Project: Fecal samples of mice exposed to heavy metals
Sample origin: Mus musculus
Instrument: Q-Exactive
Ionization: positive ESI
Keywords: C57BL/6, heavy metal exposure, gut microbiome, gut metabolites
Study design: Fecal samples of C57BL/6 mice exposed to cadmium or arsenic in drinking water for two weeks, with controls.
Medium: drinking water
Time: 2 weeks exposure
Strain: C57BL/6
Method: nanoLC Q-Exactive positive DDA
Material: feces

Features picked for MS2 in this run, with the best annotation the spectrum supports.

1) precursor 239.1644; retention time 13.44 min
{"peakList": {"59.0501": [5, "C3H7O+"],"81.0706": 3,"95.0862": [4, "C7H11+"],"101.0603": [15, "C5H9O2+"],"105.0341": [5, "C7H5O+"],"119.0861": 3,"121.1016": [28, "C9H13+"],"123.0808": [100, "C8H11O+"],"133.1016": 3,"139.1121": [8, "C9H15O+"],"161.1327": [5, "C12H17+"],"163.0759": 4,"163.1120": [11, "C11H15O+"],"175.1489": 4,"181.1228": [7, "C11H17O2+"],"185.1331": [4, "C14H17+"],"203.1438": [6, "C14H19O+"],"221.1538": [6, "C14H21O2+"]}}
ID: Ion formula C14H23O3+; adduct and structure open.

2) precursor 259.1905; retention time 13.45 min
{"peakList": {"67.0551": [32, "C5H7+"],"69.0707": [45, "C5H9+"],"81.0707": [61, "C6H9+"],"87.0447": [28, "C4H7O2+"],"93.0705": [67, "C7H9+"],"95.0862": [77, "C7H11+"],"101.0605": [31, "C5H9O2+"],"107.0861": [52, "C8H11+"],"109.1018": [40, "C8H13+"],"111.0445": [32, "C6H7O2+"],"113.0602": [30, "C6H9O2+"],"121.1017": [100, "C9H13+"],"135.1173": [39, "C10H15+"],"149.0600": 36,"163.1487": [48, "C12H19+"],"177.1643": [69, "C13H21+"],"187.1488": [40, "C14H19+"],"205.1592": [28, "C14H21O+"]}}
ID: C14H27O4+; most likely C14H26O4 as [M+H]+. No structure assigned.

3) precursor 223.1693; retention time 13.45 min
{"peakList": {"67.0551": [51, "C5H7+"],"69.0707": [33, "C5H9+"],"81.0707": [70, "C6H9+"],"85.0291": [36, "C4H5O2+"],"93.0706": [79, "C7H9+"],"95.0863": [100, "C7H11+"],"107.0861": [73, "C8H11+"],"109.1017": [73, "C8H13+"],"121.1016": [93, "C9H13+"],"123.0809": [74, "C8H11O+"],"149.0237": 48,"163.1123": [35, "C11H15O+"],"163.1486": [71, "C12H19+"],"165.0915": [30, "C10H13O2+"],"177.1644": [31, "C13H21+"],"187.1490": [41, "C14H19+"],"205.1595": [46, "C14H21O+"],"223.1694": [45, "precursor"]}}
ID: Ion formula C14H23O2+; adduct and structure open.

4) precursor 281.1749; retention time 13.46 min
{"peakList": {"81.0706": [40, "C6H9+"],"95.0862": [60, "C7H11+"],"99.0446": [29, "C5H7O2+"],"107.0860": [39, "C8H11+"],"109.1017": [44, "C8H13+"],"119.0859": [31, "C9H11+"],"121.1017": [41, "C9H13+"],"123.0809": [52, "C8H11O+"],"123.1173": [29, "C9H15+"],"133.1014": [33, "C10H13+"],"147.0808": [83, "C10H11O+"],"149.0966": [36, "C10H13O+"],"151.1122": [36, "C10H15O+"],"165.0914": [100, "C10H13O2+"],"217.1593": [41, "C15H21O+"],"253.1801": [37, "C15H25O3+"],"263.1651": [63, "C16H23O3+"],"281.1738": [38, "precursor"]}}
ID: Ion formula C16H25O4+; adduct and structure open.

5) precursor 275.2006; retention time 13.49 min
{"peakList": {"67.0551": [10, "C5H7+"],"81.0706": [14, "C6H9+"],"91.0550": [24, "C7H7+"],"93.0706": [12, "C7H9+"],"95.0862": [14, "C7H11+"],"105.0706": [18, "C8H9+"],"107.0498": [11, "C7H7O+"],"117.0704": [9, "C9H9+"],"119.0860": [29, "C9H11+"],"121.1015": [9, "C9H13+"],"131.0860": [10, "C10H11+"],"133.1016": [29, "C10H13+"],"145.1015": [13, "C11H13+"],"147.1172": [21, "C11H15+"],"159.1171": [11, "C12H15+"],"161.1329": [9, "C12H17+"],"257.1909": [12, "C18H25O+"],"275.2013": [100, "precursor"]}}
ID: Ion formula C18H27O2+; adduct and structure open. Class: Fatty Acyls. Possibly formed in the source.

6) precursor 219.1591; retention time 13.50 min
{"peakList": {"57.0345": [4, "C3H5O+"],"57.0708": [100, "C4H9+"],"67.0552": [7, "C5H7+"],"89.0604": [5, "C4H9O2+"],"109.1018": [17, "C8H13+"],"127.1122": [51, "C8H15O+"],"145.1227": [9, "C8H17O2+"],"201.1491": [19, "C11H21O3+"]}}
ID: C11H22O4, seen as [M+H]+: MG 8:0. Branching and the place of the chain on the backbone are not determined. Belongs to monoacylglycerol.

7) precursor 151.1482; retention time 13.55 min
{"peakList": {"57.0709": [6, "C4H9+"],"67.0551": [15, "C5H7+"],"69.0707": [7, "C5H9+"],"71.0864": [5, "C5H11+"],"79.0550": [4, "C6H7+"],"81.0707": [33, "C6H9+"],"89.0605": 4,"91.0549": 4,"93.0705": [6, "C7H9+"],"95.0862": [100, "C7H11+"],"105.0705": 8,"106.0657": 4,"107.0862": [20, "C8H11+"],"109.0653": 16,"109.1017": [80, "C8H13+"],"123.0811": 5,"123.1172": [7, "C9H15+"],"151.1485": [35, "precursor"]}}
ID: Ion formula C11H19+; adduct and structure open.

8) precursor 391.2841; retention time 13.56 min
{"peakList": {"81.0706": [12, "C6H9+"],"95.0861": [10, "C7H11+"],"105.0704": [17, "C8H9+"],"107.0860": [9, "C8H11+"],"131.0858": [8, "C10H11+"],"133.1015": [15, "C10H13+"],"135.1171": [9, "C10H15+"],"145.1014": [15, "C11H13+"],"147.1171": [14, "C11H15+"],"159.1170": [49, "C12H15+"],"161.1327": [17, "C12H17+"],"173.1328": [14, "C13H17+"],"199.1485": [12, "C15H19+"],"213.1642": [11, "C16H21+"],"319.2427": [11, "C24H31+"],"337.2532": [26, "C24H33O+"],"355.2634": [100, "C24H35O2+"],"373.2743": [17, "C24H37O3+"]}}
ID: C24H39O4+; most likely C24H38O4 as [M+H]+. No structure assigned. Class: Steroids and steroid derivatives.
Possible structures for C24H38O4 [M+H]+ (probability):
CC(CCC(=O)O)C1CCC2C3CC(=O)C4CC(O)CCC4(C)C3CCC12C, p=0.09
3beta,7beta-Dihydroxychol-5-en-24-oic Acid, CC(CCC(=O)O)C1CCC2C3C(O)C=C4CC(O)CCC4(C)C3CCC12C, p=0.05
not listed, p=0.86

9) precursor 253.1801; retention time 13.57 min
{"peakList": {"69.0708": [51, "C5H9+"],"81.0707": [59, "C6H9+"],"95.0862": [84, "C7H11+"],"107.0861": [53, "C8H11+"],"109.1019": [92, "C8H13+"],"113.0605": [48, "C6H9O2+"],"121.1016": [53, "C9H13+"],"123.0809": [100, "C8H11O+"],"133.1015": [47, "C10H13+"],"135.0807": [46, "C9H11O+"],"137.0603": [48, "C8H9O2+"],"175.1123": [68, "C12H15O+"],"177.0918": 46,"195.1024": [54, "C11H15O3+"],"217.1233": 73,"217.1593": [55, "C15H21O+"],"235.1328": 63,"235.1711": [52, "C15H23O2+"]}}
ID: C15H25O3+; most likely C15H24O3 as [M+H]+. No structure assigned.

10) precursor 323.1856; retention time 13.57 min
{"peakList": {"81.0707": [52, "C6H9+"],"93.0705": [33, "C7H9+"],"95.0863": [72, "C7H11+"],"107.0860": [38, "C8H11+"],"109.1018": [56, "C8H13+"],"111.0810": [43, "C7H11O+"],"121.1016": [41, "C9H13+"],"123.0808": [35, "C8H11O+"],"123.1174": [42, "C9H15+"],"133.1016": [34, "C10H13+"],"149.1328": [53, "C11H17+"],"151.0758": [100, "C9H11O2+"],"177.0914": [39, "C11H13O2+"],"189.0916": [39, "C12H13O2+"],"191.1072": [36, "C12H15O2+"],"269.1545": [42, "C18H21O2+"],"287.1650": [59, "C18H23O3+"],"323.1823": 32}}
ID: C18H27O5+; most likely C18H26O5 as [M+H]+. No structure assigned.

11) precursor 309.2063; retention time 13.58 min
{"peakList": {"81.0707": [19, "C6H9+"],"93.0706": [16, "C7H9+"],"95.0862": [24, "C7H11+"],"107.0862": [20, "C8H11+"],"109.1018": [16, "C8H13+"],"119.0861": [16, "C9H11+"],"121.1018": [23, "C9H13+"],"123.0810": [31, "C8H11O+"],"131.0860": [17, "C10H11+"],"133.1016": [18, "C10H13+"],"145.1016": [17, "C11H13+"],"161.0963": [17, "C11H13O+"],"175.1125": [16, "C12H15O+"],"255.1750": [29, "C18H23O+"],"263.2013": 19,"264.1712": 21,"273.1858": [100, "C18H25O2+"],"291.1963": [49, "C18H27O3+"]}}
ID: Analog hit: FA 18:2;O3 | [M+H-H2O]+ | delta -2.0157 | -H2. That gives C18H29O4+. The link is tentative.

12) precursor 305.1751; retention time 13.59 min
{"peakList": {"69.0708": [8, "C5H9+"],"81.0707": [14, "C6H9+"],"93.0705": [10, "C7H9+"],"95.0862": [18, "C7H11+"],"107.0862": [8, "C8H11+"],"109.0653": [15, "C7H9O+"],"109.1018": [14, "C8H13+"],"121.1017": [9, "C9H13+"],"135.0810": [9, "C9H11O+"],"149.0968": [8, "C10H13O+"],"151.0758": [100, "C9H11O2+"],"175.0756": [8, "C11H11O2+"],"177.0916": [34, "C11H13O2+"],"189.0917": [39, "C12H13O2+"],"191.1071": [23, "C12H15O2+"],"203.1071": [10, "C13H15O2+"],"269.1546": [20, "C18H21O2+"],"287.1644": [12, "C18H23O3+"]}}
ID: Ion formula C18H25O4+; adduct and structure open.

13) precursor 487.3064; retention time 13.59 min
{"peakList": {"81.0707": [18, "C6H9+"],"95.0862": [26, "C7H11+"],"107.0860": [23, "C8H11+"],"109.1017": [20, "C8H13+"],"119.0859": [17, "C9H11+"],"121.1015": [25, "C9H13+"],"133.1016": [20, "C10H13+"],"159.1172": [22, "C12H15+"],"161.1329": [30, "C12H17+"],"173.1328": [21, "C13H17+"],"187.1480": [17, "C14H19+"],"189.1279": [16, "C13H17O+"],"203.1441": [17, "C14H19O+"],"405.2797": [17, "C28H37O2+"],"423.2902": [61, "C28H39O3+"],"441.3010": [100, "C28H41O4+"],"451.2827": 23,"469.2952": [39, "C29H41O5+"]}}
ID: Ion formula C29H43O6+; adduct and structure open.

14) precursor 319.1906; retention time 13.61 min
{"peakList": {"55.0552": [8, "C4H7+"],"93.0706": [10, "C7H9+"],"97.1018": [40, "C7H13+"],"109.1018": [8, "C8H13+"],"121.1017": [8, "C9H13+"],"125.0964": [8, "C8H13O+"],"149.0965": [14, "C10H13O+"],"151.0757": [7, "C9H11O2+"],"165.0914": [100, "C10H13O2+"],"177.0916": [32, "C11H13O2+"],"189.0917": [10, "C12H13O2+"],"191.1071": [15, "C12H15O2+"],"203.1072": [91, "C13H15O2+"],"205.0863": [7, "C12H13O3+"],"205.1228": [10, "C13H17O2+"],"219.1021": [14, "C13H15O3+"],"273.1856": [7, "C18H25O2+"],"301.1809": [24, "C19H25O3+"]}}
ID: Ion formula C19H27O4+; adduct and structure open.

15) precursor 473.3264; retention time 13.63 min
{"peakList": {"95.0862": [35, "C7H11+"],"97.0654": [100, "C6H9O+"],"119.0861": [38, "C9H11+"],"121.1016": [33, "C9H13+"],"133.1016": [36, "C10H13+"],"149.0966": [40, "C10H13O+"],"159.1173": [77, "C12H15+"],"161.1329": [67, "C12H17+"],"173.1330": [60, "C13H17+"],"175.1486": [37, "C13H19+"],"187.1487": [46, "C14H19+"],"191.1437": [33, "C13H19O+"],"199.1488": [53, "C15H19+"],"201.1645": [40, "C15H21+"],"217.1590": [30, "C15H21O+"],"397.2748": 67,"437.3069": [40, "C29H41O3+"],"455.3177": [37, "C29H43O4+"]}}
ID: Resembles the [M+H]+ spectrum of a known compound (C=C(C)C1CCC2(C(=O)O)CCC3(C)C(CCC4C5(C)CCC(=O)C(C)(C)C5C(O)CC43C)C12, m/z 471.3469); the precursor differs by +O -CH2. Formula C29H44O5, [M+H]+. Treat the relationship as a lead only.

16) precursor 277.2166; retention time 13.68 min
{"peakList": {"67.0552": [51, "C5H7+"],"69.0707": [26, "C5H9+"],"79.0550": [29, "C6H7+"],"81.0707": [58, "C6H9+"],"91.0550": [23, "C7H7+"],"93.0706": [71, "C7H9+"],"95.0863": [69, "C7H11+"],"105.0706": [21, "C8H9+"],"107.0861": [64, "C8H11+"],"109.1018": [60, "C8H13+"],"119.0859": [30, "C9H11+"],"121.1017": [93, "C9H13+"],"133.1017": [35, "C10H13+"],"135.1172": [80, "C10H15+"],"147.1172": [31, "C11H15+"],"149.1329": [37, "C11H17+"],"235.1699": [100, "C15H23O2+"],"277.2170": [82, "precursor"]}}
ID: Ion formula C18H29O2+; adduct and structure open.

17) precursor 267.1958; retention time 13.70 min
{"peakList": {"71.0864": [62, "C5H11+"],"81.0707": [61, "C6H9+"],"93.0704": [66, "C7H9+"],"95.0863": [88, "C7H11+"],"99.0811": [87, "C6H11O+"],"105.0705": [51, "C8H9+"],"107.0860": [56, "C8H11+"],"109.1016": [81, "C8H13+"],"119.0862": [61, "C9H11+"],"121.1018": [65, "C9H13+"],"123.0808": [100, "C8H11O+"],"133.1016": [93, "C10H13+"],"135.0808": [52, "C9H11O+"],"147.1174": [57, "C11H15+"],"180.0980": 95,"231.1386": 58,"231.1744": [91, "C16H23O+"],"249.1857": [78, "C16H25O2+"]}}
ID: Ion formula C16H27O3+; adduct and structure open.

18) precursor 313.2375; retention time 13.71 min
{"peakList": {"67.0552": [57, "C5H7+"],"81.0707": [68, "C6H9+"],"83.0863": [40, "C6H11+"],"93.0705": [43, "C7H9+"],"95.0862": [83, "C7H11+"],"97.1019": [47, "C7H13+"],"99.0811": [50, "C6H11O+"],"107.0861": [53, "C8H11+"],"109.1018": [92, "C8H13+"],"121.1017": [46, "C9H13+"],"125.0966": [59, "C8H13O+"],"133.1016": [38, "C10H13+"],"135.1172": [49, "C10H15+"],"141.1277": 100,"169.1228": [46, "C10H17O2+"],"189.1127": [36, "C9H17O4+"],"277.2169": [99, "C18H29O2+"],"295.2271": [63, "C18H31O3+"]}}
ID: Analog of FA 18:2;O; mass difference +15.9949, +O. That gives C18H32O4 ([M+H]+). Treat the relationship as a lead only.

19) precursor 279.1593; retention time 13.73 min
{"peakList": {"57.0708": [17, "C4H9+"],"67.0551": [39, "C5H7+"],"69.0707": [11, "C5H9+"],"81.0706": [67, "C6H9+"],"83.0863": [12, "C6H11+"],"93.0706": [11, "C7H9+"],"95.0862": [76, "C7H11+"],"97.1018": [11, "C7H13+"],"107.0861": [13, "C8H11+"],"109.1017": [43, "C8H13+"],"121.1017": [19, "C9H13+"],"123.1173": [23, "C9H15+"],"133.1014": [10, "C10H13+"],"135.1171": [15, "C10H15+"],"147.1174": [14, "C11H15+"],"149.0237": [100, "C8H5O3+"],"161.1328": [13, "C12H17+"],"261.2227": 11}}
ID: C16H23O4+; most likely C16H22O4 as [M+H]+. No structure assigned.

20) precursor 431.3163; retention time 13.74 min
{"peakList": {"81.0707": [44, "C6H9+"],"95.0862": [70, "C7H11+"],"107.0860": [30, "C8H11+"],"109.1018": [32, "C8H13+"],"119.0862": [28, "C9H11+"],"121.1017": [36, "C9H13+"],"137.0461": 68,"145.1014": [27, "C11H13+"],"209.1333": [40, "C16H17+"],"211.1487": [97, "C16H19+"],"252.1874": [32, "C19H24+•"],"253.1953": [82, "C19H25+"],"269.1902": [42, "C19H25O+"],"270.1988": [35, "C19H26O+•"],"271.2067": [41, "C19H27O+"],"377.2850": [32, "C27H37O+"],"395.2955": [100, "C27H39O2+"],"413.3073": [42, "C27H41O3+"]}}
ID: Ion formula C27H43O4+; adduct and structure open. Class: Steroids and steroid derivatives.

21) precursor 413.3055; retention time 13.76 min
{"peakList": {"81.0706": [20, "C6H9+"],"95.0862": [27, "C7H11+"],"97.1018": [19, "C7H13+"],"109.1018": [16, "C8H13+"],"121.1016": [16, "C9H13+"],"145.1015": [19, "C11H13+"],"147.1169": [16, "C11H15+"],"157.1016": [16, "C12H13+"],"159.1172": [22, "C12H15+"],"171.1171": [16, "C13H15+"],"197.1329": [16, "C15H17+"],"211.1488": [39, "C16H19+"],"252.1871": [17, "C19H24+•"],"253.1956": [100, "C19H25+"],"269.1903": [17, "C19H25O+"],"270.1984": [19, "C19H26O+•"],"271.2062": [36, "C19H27O+"],"395.2957": [67, "C27H39O2+"]}}
ID: Ion formula C27H41O3+; adduct and structure open. Class: Steroids and steroid derivatives. Possibly formed in the source.

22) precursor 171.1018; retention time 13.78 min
{"peakList": {"55.0552": [22, "C4H7+"],"57.0708": [14, "C4H9+"],"69.0708": [100, "C5H9+"],"79.0551": [16, "C6H7+"],"81.0706": [19, "C6H9+"],"83.0863": [46, "C6H11+"],"93.0705": [41, "C7H9+"],"95.0863": [36, "C7H11+"],"97.0654": [35, "C6H9O+"],"107.0862": [42, "C8H11+"],"109.0652": [13, "C7H9O+"],"109.1018": [21, "C8H13+"],"111.0811": [79, "C7H11O+"],"111.1174": 14,"125.0966": [44, "C8H13O+"],"135.1173": 68,"153.0913": [25, "C9H13O2+"],"153.1277": 46}}
ID: C9H15O3+; most likely C9H14O3 as [M+H]+. No structure assigned.
Possible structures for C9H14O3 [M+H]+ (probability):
4-hydroxybut-2-enyl 2-methylbut-2-enoate, CC=C(C)C(=O)OCC=CCO, p=0.18
[(Z)-hex-2-enyl] 2-oxopropanoate, CCCC=CCOC(=O)C(C)=O, p=0.04
not listed, p=0.78

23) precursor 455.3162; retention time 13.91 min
{"peakList": {"81.0707": [39, "C6H9+"],"95.0862": [67, "C7H11+"],"107.0861": [50, "C8H11+"],"109.1017": [35, "C8H13+"],"119.0863": [35, "C9H11+"],"121.1018": [46, "C9H13+"],"133.1015": [40, "C10H13+"],"145.1019": [34, "C11H13+"],"147.1172": [38, "C11H15+"],"149.0968": 34,"149.1327": [37, "C11H17+"],"159.1173": [100, "C12H15+"],"161.1329": [42, "C12H17+"],"163.1487": [50, "C12H19+"],"173.1331": [41, "C13H17+"],"175.1487": [63, "C13H19+"],"185.1328": [46, "C14H17+"],"187.1488": [55, "C14H19+"]}}
ID: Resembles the [M+H-H2O]+ spectrum of Asiatic Acid (CC1CCC2(C(=O)O)CCC3(C)C(=CCC4C5(C)CC(O)C(O)C(C)(CO)C5CCC43C)C2C1C, m/z 471.3469); the precursor differs by -CH4. Ion formula C29H43O4+. Treat the relationship as a lead only.

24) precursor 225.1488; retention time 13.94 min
{"peakList": {"95.0860": [29, "C7H11+"],"99.0447": [100, "C5H7O2+"],"107.0861": [41, "C8H11+"],"109.0654": [32, "C7H9O+"],"109.1015": [26, "C8H13+"],"121.1016": [24, "C9H13+"],"123.0809": [31, "C8H11O+"],"123.1174": [26, "C9H15+"],"125.0965": [25, "C8H13O+"],"147.1171": [23, "C11H15+"],"149.1327": [23, "C11H17+"],"165.1282": [22, "C11H17O+"],"167.1072": [88, "C10H15O2+"],"183.1385": [56, "C11H19O2+"],"189.1641": 26,"207.1388": [42, "C13H19O2+"],"207.1745": 19,"225.1484": [85, "precursor"]}}
ID: Ion formula C13H21O3+; adduct and structure open.

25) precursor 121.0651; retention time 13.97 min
{"peakList": {"53.0395": [4, "C4H5+"],"59.0499": 5,"67.0549": [5, "C5H7+"],"77.0393": 4,"79.0548": [18, "C6H7+"],"91.0548": [29, "C7H7+"],"93.0705": [99, "C7H9+"],"95.0495": [35, "C6H7O+"],"103.0548": [14, "C8H7+"],"105.0451": 8,"105.0705": 28,"119.0853": 4,"121.0655": [100, "precursor"]}}
ID: Ion formula C8H9O+; adduct and structure open. Class: Benzene and substituted derivatives.

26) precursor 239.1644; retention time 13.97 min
{"peakList": {"81.0707": [23, "C6H9+"],"95.0863": [31, "C7H11+"],"97.0653": [20, "C6H9O+"],"105.0705": [24, "C8H9+"],"107.0862": [27, "C8H11+"],"109.0654": [27, "C7H9O+"],"109.1017": [32, "C8H13+"],"119.0860": [37, "C9H11+"],"121.1015": [20, "C9H13+"],"123.0809": [100, "C8H11O+"],"133.1017": [32, "C10H13+"],"137.0965": [32, "C9H13O+"],"161.1327": [27, "C12H17+"],"163.1119": [19, "C11H15O+"],"175.1486": [47, "C13H19+"],"185.1330": [35, "C14H17+"],"203.1437": [91, "C14H19O+"],"221.1541": [82, "C14H21O2+"]}}
ID: Ion formula C14H23O3+; adduct and structure open.

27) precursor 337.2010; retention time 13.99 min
{"peakList": {"107.0859": 4,"135.0807": [6, "C9H11O+"],"139.1121": [12, "C9H15O+"],"149.0965": [6, "C10H13O+"],"151.0757": [12, "C9H11O2+"],"163.0756": [100, "C10H11O2+"],"165.0914": [32, "C10H13O2+"],"177.0916": [6, "C11H13O2+"],"181.0864": [6, "C10H13O3+"],"189.0913": [6, "C12H13O2+"],"203.1072": [11, "C13H15O2+"],"205.1228": [5, "C13H17O2+"],"209.1332": [8, "C16H17+"],"227.1436": [5, "C16H19O+"],"273.1855": [6, "C18H25O2+"],"283.1700": [13, "C19H23O2+"],"301.1805": [56, "C19H25O3+"],"319.1912": [73, "C19H27O4+"]}}
ID: Ion formula C19H29O5+; adduct and structure open.

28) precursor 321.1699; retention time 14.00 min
{"peakList": {"95.0862": [9, "C7H11+"],"97.1018": [11, "C7H13+"],"109.1017": [21, "C8H13+"],"121.1015": [8, "C9H13+"],"125.0965": [12, "C8H13O+"],"151.0759": [9, "C9H11O2+"],"165.0550": [10, "C9H9O3+"],"167.0707": [100, "C9H11O3+"],"179.0708": [9, "C10H11O3+"],"191.0706": [16, "C11H11O3+"],"193.0864": [7, "C11H13O3+"],"205.0865": [71, "C12H13O3+"],"219.1016": [8, "C13H15O3+"],"257.1542": [17, "C17H21O2+"],"267.1386": [8, "C18H19O2+"],"275.1647": [23, "C17H23O3+"],"285.1492": [41, "C18H21O3+"],"303.1597": [25, "C18H23O4+"]}}
ID: Ion formula C18H25O5+; adduct and structure open.

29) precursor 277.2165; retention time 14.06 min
{"peakList": {"67.0551": [24, "C5H7+"],"79.0549": [22, "C6H7+"],"81.0706": [26, "C6H9+"],"83.0861": [8, "C6H11+"],"91.0548": [8, "C7H7+"],"93.0705": [38, "C7H9+"],"95.0861": [19, "C7H11+"],"107.0860": [33, "C8H11+"],"109.1017": [9, "C8H13+"],"121.1016": [100, "C9H13+"],"133.1017": [8, "C10H13+"],"135.1171": [62, "C10H15+"],"147.1171": [9, "C11H15+"],"149.1328": [17, "C11H17+"],"159.1171": [10, "C12H15+"],"177.1277": [7, "C12H17O+"],"259.2065": [10, "C18H27O+"],"277.2168": [67, "precursor"]}}
ID: Ion formula C18H29O2+; adduct and structure open. Class: Fatty Acyls.
